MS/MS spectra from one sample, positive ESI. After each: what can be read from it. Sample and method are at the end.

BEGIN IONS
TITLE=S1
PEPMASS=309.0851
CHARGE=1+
98.9840 100 H4O4P+
127.0152 67 C2H8O4P+
155.0464 70 C4H12O4P+
END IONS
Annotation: The ion is C8H23O8P2+. Likely class: Organic phosphoric acids and derivatives. Confidence 0.95. Observed at 0.4 min.

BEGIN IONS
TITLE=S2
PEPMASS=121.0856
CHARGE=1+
84.9596 12
89.0596 100 C4H9O2+ (loss of CH4O)
103.0752 41 C5H11O2+ (loss of H2O)
121.0857 7 C5H13O3+ (precursor)
END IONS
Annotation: The ion is C5H13O3+. Likely class: Organooxygen compounds. Confidence 1.00. Observed at 0.9 min.

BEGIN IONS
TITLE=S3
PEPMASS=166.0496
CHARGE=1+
79.0543 18 C6H7+ (loss of C2HNO3)
105.0334 13 C7H5O+ (loss of CH3NO2)
123.0438 22 C7H7O2+ (loss of HNCO)
149.0231 85 C8H5O3+ (loss of NH3)
166.0496 100 C8H8NO3+ (precursor)
END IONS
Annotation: The ion is C8H8NO3+. Likely class: Benzene and substituted derivatives. Confidence 1.00. Observed at 1.0 min.

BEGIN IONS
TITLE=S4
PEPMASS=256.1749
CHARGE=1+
77.0598 6 C3H9O2+
87.0440 100 C4H7O2+
103.0752 37 C5H11O2+
119.0701 7 C5H11O3+
121.0858 11 C5H13O3+
131.0699 5 C6H11O3+
163.0963 43 C7H15O4+ (loss of C3H11NO2)
176.9379 4
232.9280 8
250.9379 6
END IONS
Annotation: Ion C10H26NO6+, likely [M+NH4]+ of C10H22O6; structure open. Likely class: Organooxygen compounds. Confidence 0.99. Observed at 1.7 min.
Candidates for C10H22O6 [M+NH4]+, with the chance of each: 2-(2-methoxyethoxy)-2-[2-(2-methoxyethoxy)ethoxy]ethanol, COCCOCCOC(CO)OCCOC, p=18%; something else, p=82%

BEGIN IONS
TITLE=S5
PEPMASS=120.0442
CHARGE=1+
92.0493 78 C6H6N+ (loss of CO)
120.0442 100 C7H6NO+ (precursor)
END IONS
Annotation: Ion C7H6NO+, likely [M+H]+ of C7H5NO; structure open. Confidence 0.98. Observed at 1.7 min.
Candidates for C7H5NO [M+H]+, with the chance of each: 2-Hydroxybenzonitrile, N#Cc1ccccc1O, p=34%; 4-Hydroxybenzonitrile, N#Cc1ccc(O)cc1, p=6%; Benzisoxazole, c1ccc2oncc2c1, p=6%; something else, p=54%

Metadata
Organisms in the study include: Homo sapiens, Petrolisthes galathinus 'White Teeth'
MS platform: Q Exactive
Method: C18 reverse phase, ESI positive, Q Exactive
Extract: methanol-water (1:1)
Data set: phase2 1000 teeth
MassIVE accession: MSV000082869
